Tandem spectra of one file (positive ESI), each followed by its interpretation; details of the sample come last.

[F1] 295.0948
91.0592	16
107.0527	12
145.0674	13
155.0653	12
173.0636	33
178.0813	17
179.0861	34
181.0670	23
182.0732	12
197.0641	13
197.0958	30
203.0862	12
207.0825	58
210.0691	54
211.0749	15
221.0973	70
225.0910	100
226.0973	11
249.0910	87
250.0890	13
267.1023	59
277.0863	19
The ion is C18H15O4+. (p = 0.97). Retention time: 243 s.
Assigned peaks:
- 179.0861: C14H11+
- 182.0732: C13H10O+•
- 197.0958: C14H13O+ (C4H2O3 lost)
- 203.0862: C16H11+ (C2H4O4 lost)
- 210.0691: C14H10O2+•
- 221.0973: C16H13O+ (C2H2O3 lost)
- 225.0910: C15H13O2+ (C3H2O2 lost)
- 249.0910: C17H13O2+ (CH2O2 lost)
- 267.1023: C17H15O3+ (CO lost)
- 277.0863: C18H13O3+ (H2O lost)

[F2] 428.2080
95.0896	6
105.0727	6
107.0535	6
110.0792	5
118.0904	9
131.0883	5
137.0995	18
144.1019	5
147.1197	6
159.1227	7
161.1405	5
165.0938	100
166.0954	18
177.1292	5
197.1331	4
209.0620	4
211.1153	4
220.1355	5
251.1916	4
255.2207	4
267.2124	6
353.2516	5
The ion is C21H34NO6S+. (p = 0.94). Retention time: 281 s.
Assigned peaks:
- 105.0727: C5H13S+
- 107.0535: C4H11OS+
- 131.0883: C7H15S+
- 144.1019: C7H14NO2+
- 147.1197: C8H19S+
- 165.0938: C7H17O2S+
- 197.1331: C15H17+
- 211.1153: C12H19OS+
- 267.2124: C20H27+

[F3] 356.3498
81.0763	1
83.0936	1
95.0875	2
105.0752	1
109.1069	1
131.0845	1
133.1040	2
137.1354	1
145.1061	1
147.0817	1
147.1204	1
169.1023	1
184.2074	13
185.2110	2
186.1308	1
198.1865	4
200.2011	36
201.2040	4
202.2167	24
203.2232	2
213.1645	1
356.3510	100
The ion is C22H46NO2+. (p = 0.98). Retention time: 290 s.
Assigned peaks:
- 184.2074: C12H26N+
- 198.1865: C12H24NO+
- 200.2011: C12H26NO+
- 202.2167: C12H28NO+
- 356.3510: C22H46NO2+ precursor

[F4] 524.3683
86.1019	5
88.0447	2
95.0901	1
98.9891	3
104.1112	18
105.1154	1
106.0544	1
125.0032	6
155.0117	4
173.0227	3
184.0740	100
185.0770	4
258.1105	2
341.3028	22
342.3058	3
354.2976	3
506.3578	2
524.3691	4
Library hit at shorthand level: LPC 18:0 | C26H54NO7P | [M+H]+. Belongs to lysophosphatidylcholine. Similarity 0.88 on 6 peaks. Retention time: 445 s.
Assigned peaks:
- 184.0740: C5H15NO4P+
- 258.1105: C8H21NO6P+
- 524.3691: C26H55NO7P+ precursor

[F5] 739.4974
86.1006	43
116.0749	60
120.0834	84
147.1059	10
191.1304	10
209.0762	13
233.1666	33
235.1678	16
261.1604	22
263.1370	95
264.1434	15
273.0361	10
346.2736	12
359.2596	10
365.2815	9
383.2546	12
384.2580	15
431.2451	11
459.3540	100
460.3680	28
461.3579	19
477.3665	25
Likely formula C42H66N4O7 ([M+H]+, ion C42H67N4O7+). Likely class: Carboxylic acids and derivatives. (p = 0.94). Retention time: 480 s.
Assigned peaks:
- 191.1304: C10H15N4+
- 209.0762: C6H13N2O6+
- 233.1666: C14H21N2O+
- 235.1678: C13H21N3O+•
- 261.1604: C15H21N2O2+
- 359.2596: C23H35O3+
- 365.2815: C21H37N2O3+
- 383.2546: C20H35N2O5+
- 431.2451: C25H35O6+
- 459.3540: C23H47N4O5+
- 460.3680: C31H46N3+
- 477.3665: C23H49N4O6+

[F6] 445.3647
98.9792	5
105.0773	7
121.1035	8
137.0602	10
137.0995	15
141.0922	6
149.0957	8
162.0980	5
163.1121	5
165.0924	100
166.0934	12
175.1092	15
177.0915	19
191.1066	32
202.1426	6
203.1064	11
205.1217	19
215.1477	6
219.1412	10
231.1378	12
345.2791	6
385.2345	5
The ion is C29H49O3+. Likely class: Prenol lipids. (p = 1.00). Retention time: 513 s.
Assigned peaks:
- 137.0602: C8H9O2+
- 141.0922: C8H13O2+
- 149.0957: C10H13O+
- 163.1121: C11H15O+
- 165.0924: C10H13O2+
- 177.0915: C11H13O2+
- 191.1066: C12H15O2+
- 203.1064: C13H15O2+
- 205.1217: C13H17O2+
- 231.1378: C15H19O2+
- 345.2791: C23H37O2+

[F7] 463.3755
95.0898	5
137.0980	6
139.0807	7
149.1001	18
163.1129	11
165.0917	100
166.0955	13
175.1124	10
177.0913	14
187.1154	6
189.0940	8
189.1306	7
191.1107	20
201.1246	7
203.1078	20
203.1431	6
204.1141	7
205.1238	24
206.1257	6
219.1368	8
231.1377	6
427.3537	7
Likely formula C29H50O4 ([M+H]+, ion C29H51O4+). (p = 0.96). Retention time: 513 s.
Structure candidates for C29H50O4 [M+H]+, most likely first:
- Cc1c(C)c2c(c(C)c1O)CCC(C)(CCCC(C)CCCC(C)(O)CCCC(C)(C)O)O2 0.22
- Cc1c(C)c2c(c(C)c1O)CCC(C)(CCCC(C)CC(O)CC(C)CCCC(C)(C)O)O2 0.05
- CC1=C(C)C(=O)C(CCC(C)(O)CCCC(C)CCCC(C)CCCC(C)CO)=C(C)C1=O 0.04
- something else 0.69
Assigned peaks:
- 163.1129: C11H15O+
- 165.0917: C10H13O2+
- 175.1124: C12H15O+
- 177.0913: C11H13O2+
- 203.1078: C13H15O2+
- 203.1431: C14H19O+
- 205.1238: C13H17O2+
- 231.1377: C15H19O2+

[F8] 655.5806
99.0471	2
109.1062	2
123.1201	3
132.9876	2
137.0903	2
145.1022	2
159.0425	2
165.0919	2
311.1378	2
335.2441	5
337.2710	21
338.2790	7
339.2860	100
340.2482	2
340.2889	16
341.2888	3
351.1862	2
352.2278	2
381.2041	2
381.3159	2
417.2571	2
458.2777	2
The ion is C38H80NaO6+. (p = 0.91). Retention time: 519 s.
Assigned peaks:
- 339.2860: C19H40NaO3+

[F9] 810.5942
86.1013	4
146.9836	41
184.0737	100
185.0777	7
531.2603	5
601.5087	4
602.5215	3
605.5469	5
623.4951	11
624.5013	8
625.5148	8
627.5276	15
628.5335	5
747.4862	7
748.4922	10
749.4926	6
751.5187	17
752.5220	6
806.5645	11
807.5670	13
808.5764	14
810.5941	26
The ion is C44H86NNaO8P+. Likely class: Glycerophospholipids. (p = 0.95). Retention time: 532 s.
Assigned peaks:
- 146.9836: C4H4O4P+
- 624.5013: C33H71NO7P+
- 810.5941: C44H86NNaO8P+ precursor

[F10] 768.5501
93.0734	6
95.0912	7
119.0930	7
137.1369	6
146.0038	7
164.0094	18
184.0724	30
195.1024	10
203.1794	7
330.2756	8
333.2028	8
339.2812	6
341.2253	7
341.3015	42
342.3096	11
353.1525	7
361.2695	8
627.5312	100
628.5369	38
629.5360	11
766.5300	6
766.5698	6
The ion is C43H79NO8P+. Likely class: Glycerophospholipids. (p = 0.99). Retention time: 788 s.
Assigned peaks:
- 184.0724: C9H12O4+•
- 195.1024: C11H15O3+
- 203.1794: C15H23+

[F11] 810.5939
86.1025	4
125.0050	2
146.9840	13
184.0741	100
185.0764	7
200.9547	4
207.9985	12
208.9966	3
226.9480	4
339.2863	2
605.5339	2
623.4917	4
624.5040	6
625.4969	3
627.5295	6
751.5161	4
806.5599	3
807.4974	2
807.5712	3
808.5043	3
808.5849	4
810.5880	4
Lipid PC 38:4 (C46H84NO8P, [M+H]+); chains and positions are not fixed. (p = 0.93). Retention time: 794 s.
Assigned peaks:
- 146.9840: C4H4O4P+
- 184.0741: C5H15NO4P+

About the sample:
Sample origin: Mus musculus
MS platform: maXis 4G
Sample: treatment: taurocholic acid gavage; extract: methanol-water (7:3); material: colon
Data set: Bile acids gavage experiment
